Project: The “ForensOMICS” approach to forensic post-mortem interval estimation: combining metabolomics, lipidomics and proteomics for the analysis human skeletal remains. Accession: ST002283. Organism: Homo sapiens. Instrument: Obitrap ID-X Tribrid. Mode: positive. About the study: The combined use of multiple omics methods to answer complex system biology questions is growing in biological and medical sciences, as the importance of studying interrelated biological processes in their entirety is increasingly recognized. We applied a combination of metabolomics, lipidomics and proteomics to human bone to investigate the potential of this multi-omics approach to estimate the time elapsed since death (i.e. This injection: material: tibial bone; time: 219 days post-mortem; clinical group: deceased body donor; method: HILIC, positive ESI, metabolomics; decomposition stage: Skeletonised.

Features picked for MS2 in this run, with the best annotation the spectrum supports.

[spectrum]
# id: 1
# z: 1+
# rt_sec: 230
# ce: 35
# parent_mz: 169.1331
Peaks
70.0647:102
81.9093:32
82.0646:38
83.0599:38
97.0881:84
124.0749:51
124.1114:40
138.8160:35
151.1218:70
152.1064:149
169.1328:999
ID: Composition C9H17N2O+; not identified further.
Peaks: 169.1328 C9H17N2O+ precursor; 152.1064 C9H14NO+; 151.1218 C9H15N2+; 124.1114 C8H14N+; 124.0749 C7H10NO+; 83.0599 C4H7N2+; 82.0646 C5H8N+; 70.0647 C4H8N+

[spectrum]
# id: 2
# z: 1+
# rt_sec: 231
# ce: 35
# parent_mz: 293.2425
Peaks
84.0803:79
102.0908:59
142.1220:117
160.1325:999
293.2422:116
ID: [M+H]+, C14H32N2O4, CC(O)CN(CCN(CC(C)O)CC(C)O)CC(C)O, Edetol [level 2].
Peaks: 293.2422 C14H33N2O4+ precursor; 160.1325 C8H18NO2+; 142.1220 C8H16NO+; 102.0908 C5H12NO+; 84.0803 C5H10N+

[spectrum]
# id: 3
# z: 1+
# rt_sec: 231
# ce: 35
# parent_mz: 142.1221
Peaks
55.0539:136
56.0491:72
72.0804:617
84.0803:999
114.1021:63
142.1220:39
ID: Composition C8H16NO+; not identified further. May be an in-source fragment.
Peaks: 142.1220 C8H16NO+ precursor; 84.0803 C5H10N+; 72.0804 C4H10N+; 56.0491 C3H6N+; 55.0539 C4H7+

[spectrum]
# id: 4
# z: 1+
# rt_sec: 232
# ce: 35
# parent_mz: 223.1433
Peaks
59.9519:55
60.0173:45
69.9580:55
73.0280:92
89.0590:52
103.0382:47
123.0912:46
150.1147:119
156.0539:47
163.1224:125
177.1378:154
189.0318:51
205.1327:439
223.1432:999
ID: Composition C12H19N2O2+; not identified further.
Peaks: 223.1432 C12H19N2O2+ precursor; 205.1327 C12H17N2O+; 177.1378 C11H17N2+; 163.1224 C10H15N2+; 150.1147 C9H14N2+•; 123.0912 C7H11N2+; 73.0280 C3H5O2+

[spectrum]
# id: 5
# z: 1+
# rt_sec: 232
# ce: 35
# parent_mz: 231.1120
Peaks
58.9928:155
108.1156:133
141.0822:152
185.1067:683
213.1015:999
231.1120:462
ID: Likely formula C13H14N2O2 ([M+H]+, ion C13H15N2O2+).
Peaks: 231.1120 C13H15N2O2+ precursor; 213.1015 C13H13N2O+; 185.1067 C12H13N2+

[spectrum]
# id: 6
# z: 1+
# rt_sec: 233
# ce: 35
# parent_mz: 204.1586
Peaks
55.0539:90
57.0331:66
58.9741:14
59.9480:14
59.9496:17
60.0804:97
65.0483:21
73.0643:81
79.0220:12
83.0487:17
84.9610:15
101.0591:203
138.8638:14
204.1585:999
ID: Composition C10H22NO3+; not identified further.
Peaks: 204.1585 C10H22NO3+ precursor; 101.0591 C5H9O2+; 83.0487 C5H7O+; 73.0643 C4H9O+; 60.0804 C3H10N+; 57.0331 C3H5O+; 55.0539 C4H7+

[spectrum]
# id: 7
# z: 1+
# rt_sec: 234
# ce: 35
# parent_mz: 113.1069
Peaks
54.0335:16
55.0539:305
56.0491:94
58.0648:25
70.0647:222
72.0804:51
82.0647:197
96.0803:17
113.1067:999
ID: Likely formula C6H12N2 ([M+H]+, ion C6H13N2+).
Peaks: 113.1067 C6H13N2+ precursor; 96.0803 C6H10N+; 82.0647 C5H8N+; 72.0804 C4H10N+; 70.0647 C4H8N+; 58.0648 C3H8N+; 56.0491 C3H6N+; 55.0539 C4H7+; 54.0335 C3H4N+

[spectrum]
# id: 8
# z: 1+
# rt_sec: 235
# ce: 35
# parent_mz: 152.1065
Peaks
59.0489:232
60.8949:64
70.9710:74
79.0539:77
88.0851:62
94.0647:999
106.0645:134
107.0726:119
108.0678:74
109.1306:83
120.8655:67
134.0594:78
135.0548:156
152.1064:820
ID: Composition C9H14NO+; not identified further.
Peaks: 152.1064 C9H14NO+ precursor; 107.0726 C7H9N+•; 106.0645 C7H8N+; 94.0647 C6H8N+; 79.0539 C6H7+; 59.0489 C3H7O+
